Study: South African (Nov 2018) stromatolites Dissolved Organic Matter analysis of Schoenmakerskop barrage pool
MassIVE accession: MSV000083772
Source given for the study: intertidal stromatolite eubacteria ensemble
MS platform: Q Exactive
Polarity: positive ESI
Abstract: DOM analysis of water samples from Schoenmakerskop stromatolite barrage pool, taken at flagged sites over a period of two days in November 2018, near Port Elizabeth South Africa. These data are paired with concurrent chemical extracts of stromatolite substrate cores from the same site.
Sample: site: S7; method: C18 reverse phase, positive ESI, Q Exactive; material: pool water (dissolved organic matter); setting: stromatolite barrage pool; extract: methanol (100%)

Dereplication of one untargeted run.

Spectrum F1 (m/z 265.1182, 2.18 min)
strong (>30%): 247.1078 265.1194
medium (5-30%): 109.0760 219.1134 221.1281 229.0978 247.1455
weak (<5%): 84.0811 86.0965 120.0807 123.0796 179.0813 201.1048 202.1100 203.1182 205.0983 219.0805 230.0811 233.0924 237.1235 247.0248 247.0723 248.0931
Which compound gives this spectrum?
Ion formula C13H17N2O4+; adduct and structure open.
Peaks:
- m/z 84.0811 C5H10N+ loss of C8H7NO4
- m/z 86.0965 C5H12N+ loss of C8H5NO4
- m/z 109.0760 C6H9N2+ loss of C7H8O4
- m/z 120.0807 C8H10N+ loss of C5H7NO4
- m/z 179.0813 C9H11N2O2+ loss of C4H6O2
- m/z 203.1182 C12H15N2O+ loss of CH2O3
- m/z 219.1134 C12H15N2O2+ loss of CH2O2
- m/z 221.1281 C12H17N2O2+ loss of CO2
- m/z 229.0978 C13H13N2O2+ loss of 2 H2O
- m/z 230.0811 C13H12NO3+ loss of H2O + NH3
- m/z 233.0924 C12H13N2O3+ loss of CH4O
- m/z 237.1235 C12H17N2O3+ loss of CO
- m/z 247.1078 C13H15N2O3+ loss of H2O
- m/z 265.1194 C13H17N2O4+ precursor

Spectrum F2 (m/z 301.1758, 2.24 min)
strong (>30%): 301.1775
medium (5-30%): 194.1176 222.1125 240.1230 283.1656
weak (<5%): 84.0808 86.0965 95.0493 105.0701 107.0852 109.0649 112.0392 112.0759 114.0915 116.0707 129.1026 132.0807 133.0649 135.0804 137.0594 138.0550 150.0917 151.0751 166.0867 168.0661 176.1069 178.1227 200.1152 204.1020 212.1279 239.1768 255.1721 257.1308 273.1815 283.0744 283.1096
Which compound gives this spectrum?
No confident match or formula.

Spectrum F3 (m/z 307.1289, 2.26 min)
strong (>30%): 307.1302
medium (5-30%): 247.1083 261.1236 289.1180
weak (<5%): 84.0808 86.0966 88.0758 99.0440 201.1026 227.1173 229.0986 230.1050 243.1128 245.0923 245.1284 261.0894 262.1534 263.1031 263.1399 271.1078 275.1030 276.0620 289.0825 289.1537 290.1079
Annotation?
Ion formula C15H19N2O5+; adduct and structure open.
Peaks:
- m/z 84.0808 C5H10N+
- m/z 86.0966 C5H12N+
- m/z 88.0758 C4H10NO+
- m/z 99.0440 C5H7O2+
- m/z 201.1026 C12H13N2O+ loss of C3H6O4
- m/z 227.1173 C14H15N2O+ loss of CH4O4
- m/z 243.1128 C14H15N2O2+ loss of CH2O2 + H2O
- m/z 245.0923 C13H13N2O3+ loss of C2H6O2
- m/z 245.1284 C14H17N2O2+ loss of CH2O3
- m/z 247.1083 C13H15N2O3+ loss of C2H4O2
- m/z 261.1236 C14H17N2O3+ loss of CH2O2
- m/z 263.1031 C13H15N2O4+ loss of C2H4O
- m/z 263.1399 C14H19N2O3+ loss of CO2
- m/z 271.1078 C15H15N2O3+ loss of 2 H2O
- m/z 275.1030 C14H15N2O4+ loss of CH4O
- m/z 289.1180 C15H17N2O4+ loss of H2O
- m/z 307.1302 C15H19N2O5+ precursor

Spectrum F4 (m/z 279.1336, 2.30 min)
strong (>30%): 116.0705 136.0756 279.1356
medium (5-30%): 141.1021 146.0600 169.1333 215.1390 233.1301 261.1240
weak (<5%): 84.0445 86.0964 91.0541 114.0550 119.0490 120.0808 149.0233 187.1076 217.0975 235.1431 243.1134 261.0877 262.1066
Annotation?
No annotation.

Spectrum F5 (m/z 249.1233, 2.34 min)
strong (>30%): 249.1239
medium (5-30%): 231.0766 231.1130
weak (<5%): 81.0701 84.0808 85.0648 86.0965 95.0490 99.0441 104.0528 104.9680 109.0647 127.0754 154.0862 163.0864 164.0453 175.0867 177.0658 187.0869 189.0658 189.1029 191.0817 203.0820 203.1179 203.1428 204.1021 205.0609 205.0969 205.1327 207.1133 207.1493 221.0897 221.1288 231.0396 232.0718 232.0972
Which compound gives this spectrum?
Ion formula C13H17N2O3+; adduct and structure open.
Peaks:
- m/z 81.0701 C6H9+ loss of C7H8N2O3
- m/z 84.0808 C5H10N+ loss of C8H7NO3
- m/z 85.0648 C5H9O+ loss of C8H8N2O2
- m/z 86.0965 C5H12N+ loss of C8H5NO3
- m/z 95.0490 C6H7O+ loss of C7H10N2O2
- m/z 99.0441 C5H7O2+ loss of C8H10N2O
- m/z 109.0647 C7H9O+ loss of C6H8N2O2
- m/z 127.0754 C7H11O2+ loss of C6H6N2O
- m/z 154.0862 C8H12NO2+ loss of C5H5NO
- m/z 163.0864 C9H11N2O+ loss of C4H6O2
- m/z 175.0867 C10H11N2O+ loss of C3H6O2
- m/z 177.0658 C9H9N2O2+ loss of C4H8O
- m/z 187.0869 C11H11N2O+ loss of C2H6O2
- m/z 189.0658 C10H9N2O2+ loss of C3H8O
- m/z 189.1029 C11H13N2O+ loss of C2H4O2
- m/z 191.0817 C10H11N2O2+ loss of C3H6O
- m/z 203.0820 C11H11N2O2+ loss of C2H6O
- m/z 203.1179 C12H15N2O+ loss of CH2O2
- m/z 204.1021 C12H14NO2+ loss of CH3NO
- m/z 205.0609 C10H9N2O3+ loss of C3H8
- m/z 205.0969 C11H13N2O2+ loss of C2H4O
- m/z 205.1327 C12H17N2O+ loss of CO2
- m/z 207.1133 C11H15N2O2+ loss of C2H2O
- m/z 221.1288 C12H17N2O2+ loss of CO
- m/z 231.1130 C13H15N2O2+ loss of H2O
- m/z 232.0972 C13H14NO3+ loss of NH3
- m/z 249.1239 C13H17N2O3+ precursor

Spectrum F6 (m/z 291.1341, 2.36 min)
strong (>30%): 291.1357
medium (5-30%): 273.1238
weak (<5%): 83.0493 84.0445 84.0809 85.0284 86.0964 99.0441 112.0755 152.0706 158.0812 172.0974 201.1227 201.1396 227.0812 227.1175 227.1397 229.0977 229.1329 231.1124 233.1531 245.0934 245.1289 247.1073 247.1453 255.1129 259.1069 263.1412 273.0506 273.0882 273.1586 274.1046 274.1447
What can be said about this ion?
No annotation.

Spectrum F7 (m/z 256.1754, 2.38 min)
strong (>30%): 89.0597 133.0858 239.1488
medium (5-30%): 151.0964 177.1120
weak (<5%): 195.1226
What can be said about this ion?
C10H22O6, seen as [M+NH4]+; assigned to pentaethylene glycol, OCCOCCOCCOCCOCCO. Class: Organooxygen compounds.
Candidates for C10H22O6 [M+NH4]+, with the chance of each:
- pentaethylene glycol, OCCOCCOCCOCCOCCO 91%
- something else 9%
Peaks:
- m/z 89.0597 C4H9O2+ (piece *CCOCCO)
- m/z 151.0964 C6H15O4+ (piece *OCCOCCOCCO)
- m/z 177.1120 C8H17O4+ (piece *CCOCCOCCOCCO)
- m/z 195.1226 C8H19O5+ (piece *OCCOCCOCCOCCO)
- m/z 239.1488 C10H23O6+ loss of NH3

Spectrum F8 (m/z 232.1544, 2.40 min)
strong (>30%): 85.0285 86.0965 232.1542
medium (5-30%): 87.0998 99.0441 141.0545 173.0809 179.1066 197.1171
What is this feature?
[M+H]+ of CAR 4:0, C11H21NO4 (rule-based lipid annotation). Branching and the place of the chain on the backbone are not determined.
Peaks:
- m/z 85.0285 C4H5O2+ loss of C7H17NO2
- m/z 86.0965 C5H12N+ loss of C6H10O4
- m/z 99.0441 C5H7O2+ loss of C6H15NO2
- m/z 173.0809 C8H13O4+ loss of C3H9N
- m/z 179.1066 C11H15O2+ loss of 2 H2O + NH3
- m/z 197.1171 C11H17O3+ loss of H2O + NH3
- m/z 232.1542 C11H22NO4+ precursor

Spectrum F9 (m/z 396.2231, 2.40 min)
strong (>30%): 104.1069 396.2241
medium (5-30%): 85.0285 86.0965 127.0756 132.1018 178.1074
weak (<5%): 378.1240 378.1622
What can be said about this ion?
Precursor ion composition C17H34NO9+; no structure assigned.
Peaks:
- m/z 85.0285 C4H5O2+
- m/z 86.0965 C5H12N+
- m/z 104.1069 C5H14NO+
- m/z 127.0756 C7H11O2+
- m/z 132.1018 C6H14NO2+
- m/z 178.1074 C7H16NO4+
- m/z 396.2241 C17H34NO9+ precursor

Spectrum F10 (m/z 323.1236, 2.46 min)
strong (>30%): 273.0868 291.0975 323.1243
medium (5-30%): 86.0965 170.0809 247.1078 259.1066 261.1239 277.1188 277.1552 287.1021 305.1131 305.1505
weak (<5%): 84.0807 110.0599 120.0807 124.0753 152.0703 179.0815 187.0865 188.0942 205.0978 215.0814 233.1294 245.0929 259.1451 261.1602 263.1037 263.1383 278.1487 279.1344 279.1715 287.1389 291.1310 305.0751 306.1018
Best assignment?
Ion formula C15H19N2O6+; adduct and structure open.
Peaks:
- m/z 84.0807 C5H10N+
- m/z 86.0965 C5H12N+
- m/z 110.0599 C6H8NO+
- m/z 120.0807 C8H10N+
- m/z 124.0753 C7H10NO+ loss of C8H9NO5
- m/z 152.0703 C8H10NO2+ loss of C7H9NO4
- m/z 170.0809 C8H12NO3+ loss of C7H7NO3
- m/z 179.0815 C9H11N2O2+ loss of C6H8O4
- m/z 187.0865 C11H11N2O+ loss of C4H8O5
- m/z 205.0978 C11H13N2O2+ loss of C4H6O4
- m/z 215.0814 C12H11N2O2+ loss of C3H8O4
- m/z 245.0929 C13H13N2O3+ loss of C2H6O3
- m/z 247.1078 C13H15N2O3+ loss of C2H4O3
- m/z 259.1066 C14H15N2O3+ loss of CH2O2 + H2O
- m/z 261.1239 C14H17N2O3+ loss of CH2O3
- m/z 273.0868 C14H13N2O4+ loss of CH6O2
- m/z 277.1188 C14H17N2O4+ loss of CH2O2
- m/z 279.1344 C14H19N2O4+ loss of CO2
- m/z 287.1021 C15H15N2O4+ loss of 2 H2O
- m/z 291.0975 C14H15N2O5+ loss of CH4O
- m/z 305.1131 C15H17N2O5+ loss of H2O
- m/z 323.1243 C15H19N2O6+ precursor

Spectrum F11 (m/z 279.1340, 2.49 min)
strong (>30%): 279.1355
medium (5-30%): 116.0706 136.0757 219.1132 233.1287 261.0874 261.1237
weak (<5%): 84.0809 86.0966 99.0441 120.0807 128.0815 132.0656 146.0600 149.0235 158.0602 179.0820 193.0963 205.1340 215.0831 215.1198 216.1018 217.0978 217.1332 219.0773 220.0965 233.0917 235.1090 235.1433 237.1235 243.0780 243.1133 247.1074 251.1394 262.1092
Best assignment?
Unassigned.

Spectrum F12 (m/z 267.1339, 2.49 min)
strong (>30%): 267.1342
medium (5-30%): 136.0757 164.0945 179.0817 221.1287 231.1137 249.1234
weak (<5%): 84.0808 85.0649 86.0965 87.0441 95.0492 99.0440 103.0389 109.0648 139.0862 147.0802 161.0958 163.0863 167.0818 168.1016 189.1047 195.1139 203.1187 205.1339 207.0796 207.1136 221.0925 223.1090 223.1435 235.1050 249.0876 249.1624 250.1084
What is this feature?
Likely formula C13H18N2O4 ([M+H]+, ion C13H19N2O4+).
Peaks:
- m/z 84.0808 C5H10N+ loss of C8H9NO4
- m/z 85.0649 C5H9O+ loss of C8H10N2O3
- m/z 86.0965 C5H12N+ loss of C8H7NO4
- m/z 87.0441 C4H7O2+ loss of C9H12N2O2
- m/z 95.0492 C6H7O+ loss of C7H12N2O3
- m/z 99.0440 C5H7O2+ loss of C8H12N2O2
- m/z 103.0389 C4H7O3+ loss of C9H12N2O
- m/z 109.0648 C7H9O+ loss of C6H10N2O3
- m/z 136.0757 C8H10NO+ loss of C5H9NO3
- m/z 139.0862 C7H11N2O+ loss of C6H8O3
- m/z 147.0802 C10H11O+ loss of C3H8N2O3
- m/z 161.0958 C11H13O+ loss of C2H6N2O3
- m/z 163.0863 C9H11N2O+ loss of C4H8O3
- m/z 164.0945 C9H12N2O+•
- m/z 167.0818 C8H11N2O2+ loss of C5H8O2
- m/z 168.1016 C9H14NO2+ loss of C4H5NO2
- m/z 179.0817 C9H11N2O2+ loss of C4H8O2
- m/z 203.1187 C12H15N2O+ loss of CH2O2 + H2O
- m/z 205.1339 C12H17N2O+ loss of CH2O3
- m/z 207.1136 C11H15N2O2+ loss of C2H4O2
- m/z 221.0925 C11H13N2O3+ loss of C2H6O
- m/z 221.1287 C12H17N2O2+ loss of CH2O2
- m/z 223.1435 C12H19N2O2+ loss of CO2
- m/z 231.1137 C13H15N2O2+ loss of 2 H2O
- m/z 249.1234 C13H17N2O3+ loss of H2O
- m/z 267.1342 C13H19N2O4+ precursor

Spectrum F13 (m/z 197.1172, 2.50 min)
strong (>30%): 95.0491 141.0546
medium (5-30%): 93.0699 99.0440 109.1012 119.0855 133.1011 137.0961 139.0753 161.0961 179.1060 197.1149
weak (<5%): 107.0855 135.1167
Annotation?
Ion formula C11H17O3+; adduct and structure open.
Peaks:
- m/z 93.0699 C7H9+ loss of C4H8O3
- m/z 95.0491 C6H7O+ loss of C5H10O2
- m/z 99.0440 C5H7O2+ loss of C6H10O
- m/z 107.0855 C8H11+ loss of C3H6O3
- m/z 109.1012 C8H13+ loss of C3H4O3
- m/z 119.0855 C9H11+ loss of C2H6O3
- m/z 135.1167 C10H15+ loss of CH2O3
- m/z 137.0961 C9H13O+ loss of C2H4O2
- m/z 139.0753 C8H11O2+ loss of C3H6O
- m/z 141.0546 C7H9O3+ loss of C4H8
- m/z 161.0961 C11H13O+ loss of 2 H2O
- m/z 179.1060 C11H15O2+ loss of H2O
- m/z 197.1149 C11H17O3+ precursor

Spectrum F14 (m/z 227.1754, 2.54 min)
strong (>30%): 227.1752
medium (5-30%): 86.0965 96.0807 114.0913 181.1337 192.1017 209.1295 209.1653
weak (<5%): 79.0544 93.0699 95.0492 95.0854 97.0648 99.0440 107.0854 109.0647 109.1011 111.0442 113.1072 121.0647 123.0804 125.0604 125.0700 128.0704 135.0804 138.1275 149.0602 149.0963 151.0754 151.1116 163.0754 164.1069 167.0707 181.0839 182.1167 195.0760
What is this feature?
Ion formula C12H23N2O2+; adduct and structure open.
Peaks:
- m/z 79.0544 C6H7+ loss of C6H16N2O2
- m/z 86.0965 C5H12N+ loss of C7H11NO2
- m/z 93.0699 C7H9+ loss of C5H14N2O2
- m/z 95.0492 C6H7O+ loss of C6H16N2O
- m/z 95.0854 C7H11+ loss of C5H12N2O2
- m/z 96.0807 C6H10N+ loss of C6H13NO2
- m/z 97.0648 C6H9O+ loss of C6H14N2O
- m/z 99.0440 C5H7O2+ loss of C7H16N2
- m/z 107.0854 C8H11+ loss of C4H12N2O2
- m/z 109.0647 C7H9O+ loss of C5H14N2O
- m/z 109.1011 C8H13+ loss of C4H10N2O2
- m/z 111.0442 C6H7O2+ loss of C6H16N2
- m/z 113.1072 C6H13N2+ loss of C6H10O2
- m/z 114.0913 C6H12NO+ loss of C6H11NO
- m/z 121.0647 C8H9O+ loss of C4H14N2O
- m/z 125.0604 C7H9O2+ loss of C5H14N2
- m/z 125.0700 C6H9N2O+ loss of C6H14O
- m/z 128.0704 C6H10NO2+ loss of C6H13N
- m/z 135.0804 C9H11O+ loss of C3H12N2O
- m/z 138.1275 C9H16N+ loss of C3H7NO2
- m/z 149.0963 C10H13O+ loss of C2H10N2O
- m/z 151.1116 C10H15O+ loss of C2H8N2O
- m/z 164.1069 C10H14NO+ loss of C2H9NO
- m/z 181.1337 C10H17N2O+ loss of C2H6O
- m/z 182.1167 C10H16NO2+ loss of C2H7N
- m/z 209.1653 C12H21N2O+ loss of H2O
- m/z 227.1752 C12H23N2O2+ precursor

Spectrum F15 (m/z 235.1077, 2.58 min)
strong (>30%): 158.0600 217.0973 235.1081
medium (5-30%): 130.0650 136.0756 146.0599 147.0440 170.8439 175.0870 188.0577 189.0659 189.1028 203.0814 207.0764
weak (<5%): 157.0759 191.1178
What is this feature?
Ion formula C12H15N2O3+; adduct and structure open.
Peaks:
- m/z 130.0650 C9H8N+ loss of C3H7NO3
- m/z 136.0756 C8H10NO+ loss of C4H5NO2
- m/z 146.0599 C9H8NO+ loss of C3H7NO2
- m/z 147.0440 C9H7O2+ loss of C3H8N2O
- m/z 157.0759 C10H9N2+ loss of C2H6O3
- m/z 158.0600 C10H8NO+ loss of C2H7NO2
- m/z 175.0870 C10H11N2O+ loss of C2H4O2
- m/z 189.0659 C10H9N2O2+ loss of C2H6O
- m/z 189.1028 C11H13N2O+ loss of CH2O2
- m/z 191.1178 C11H15N2O+ loss of CO2
- m/z 203.0814 C11H11N2O2+ loss of CH4O
- m/z 207.0764 C10H11N2O3+ loss of C2H4
- m/z 217.0973 C12H13N2O2+ loss of H2O
- m/z 235.1081 C12H15N2O3+ precursor

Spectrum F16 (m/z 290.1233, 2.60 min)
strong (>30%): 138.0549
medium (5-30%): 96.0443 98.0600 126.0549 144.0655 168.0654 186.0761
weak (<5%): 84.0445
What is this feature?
Ion formula C12H20NO7+; adduct and structure open.
Candidates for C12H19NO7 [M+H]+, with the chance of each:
- C=C(C)C(=O)OC1OC(CO)C(O)C(O)C1NC(C)=O 13%
- CC(=O)N(C(=O)C1CC1)C1C(O)OC(CO)C(O)C1O (in silico) 4%
- C=C(C)C(=O)OCC1OC(O)C(NC(C)=O)C(O)C1O 3%
- something else 80%
Peaks:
- m/z 84.0445 C4H6NO+
- m/z 96.0443 C5H6NO+ loss of C7H14O6
- m/z 98.0600 C5H8NO+ loss of C7H12O6
- m/z 126.0549 C6H8NO2+ loss of C6H12O5
- m/z 138.0549 C7H8NO2+ loss of C5H12O5
- m/z 144.0655 C6H10NO3+ loss of C6H10O4
- m/z 168.0654 C8H10NO3+ loss of C4H10O4
- m/z 186.0761 C8H12NO4+ loss of C4H8O3

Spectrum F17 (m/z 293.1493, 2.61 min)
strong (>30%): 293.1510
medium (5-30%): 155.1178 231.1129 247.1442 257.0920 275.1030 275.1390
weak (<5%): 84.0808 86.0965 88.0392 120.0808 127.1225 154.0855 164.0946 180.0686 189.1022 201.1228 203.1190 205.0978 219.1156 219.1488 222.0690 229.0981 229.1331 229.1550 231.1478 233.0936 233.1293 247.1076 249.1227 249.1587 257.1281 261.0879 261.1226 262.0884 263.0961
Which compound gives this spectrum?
Ion formula C15H21N2O4+; adduct and structure open.
Peaks:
- m/z 84.0808 C5H10N+
- m/z 86.0965 C5H12N+
- m/z 88.0392 C3H6NO2+
- m/z 120.0808 C8H10N+ loss of C7H11NO4
- m/z 127.1225 C7H15N2+ loss of C8H6O4
- m/z 154.0855 C8H12NO2+ loss of C7H9NO2
- m/z 155.1178 C8H15N2O+ loss of C7H6O3
- m/z 180.0686 C12H8N2+•
- m/z 189.1022 C11H13N2O+ loss of C4H8O3
- m/z 201.1228 C9H17N2O3+ loss of C6H4O
- m/z 205.0978 C11H13N2O2+ loss of C4H8O2
- m/z 219.1488 C13H19N2O+ loss of C2H2O3
- m/z 229.1331 C14H17N2O+ loss of CH2O2 + H2O
- m/z 231.1129 C13H15N2O2+ loss of C2H6O2
- m/z 233.1293 C13H17N2O2+ loss of C2H4O2
- m/z 247.1076 C13H15N2O3+ loss of C2H6O
- m/z 247.1442 C14H19N2O2+ loss of CH2O2
- m/z 249.1227 C13H17N2O3+ loss of C2H4O
- m/z 249.1587 C14H21N2O2+ loss of CO2
- m/z 257.1281 C15H17N2O2+ loss of 2 H2O
- m/z 261.1226 C14H17N2O3+ loss of CH4O
- m/z 275.1390 C15H19N2O3+ loss of H2O
- m/z 293.1510 C15H21N2O4+ precursor

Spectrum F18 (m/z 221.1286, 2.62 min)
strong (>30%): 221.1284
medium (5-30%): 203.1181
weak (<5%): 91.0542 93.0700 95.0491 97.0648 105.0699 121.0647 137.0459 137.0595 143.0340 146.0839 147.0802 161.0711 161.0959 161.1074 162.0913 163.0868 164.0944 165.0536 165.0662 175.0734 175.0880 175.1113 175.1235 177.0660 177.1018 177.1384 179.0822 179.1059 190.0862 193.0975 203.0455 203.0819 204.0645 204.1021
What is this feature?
Ion formula C12H17N2O2+; adduct and structure open.
Peaks:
- m/z 91.0542 C7H7+ loss of C5H10N2O2
- m/z 93.0700 C7H9+ loss of C5H8N2O2
- m/z 95.0491 C6H7O+ loss of C6H10N2O
- m/z 97.0648 C6H9O+ loss of C6H8N2O
- m/z 105.0699 C8H9+ loss of C4H8N2O2
- m/z 121.0647 C8H9O+ loss of C4H8N2O
- m/z 137.0595 C8H9O2+ loss of C4H8N2
- m/z 147.0802 C10H11O+ loss of C2H6N2O
- m/z 161.0711 C9H9N2O+ loss of C3H8O
- m/z 161.0959 C11H13O+ loss of CH4N2O
- m/z 161.1074 C10H13N2+ loss of C2H4O2
- m/z 162.0913 C10H12NO+ loss of C2H5NO
- m/z 163.0868 C9H11N2O+ loss of C3H6O
- m/z 164.0944 C9H12N2O+•
- m/z 165.0662 C8H9N2O2+ loss of C4H8
- m/z 175.1235 C11H15N2+ loss of CH2O2
- m/z 177.0660 C9H9N2O2+ loss of C3H8
- m/z 177.1018 C10H13N2O+ loss of C2H4O
- m/z 177.1384 C11H17N2+ loss of CO2
- m/z 179.0822 C9H11N2O2+ loss of C3H6
- m/z 179.1059 C11H15O2+ loss of CH2N2
- m/z 190.0862 C11H12NO2+ loss of CH5N
- m/z 193.0975 C10H13N2O2+ loss of C2H4
- m/z 203.1181 C12H15N2O+ loss of H2O
- m/z 204.1021 C12H14NO2+ loss of NH3
- m/z 221.1284 C12H17N2O2+ precursor
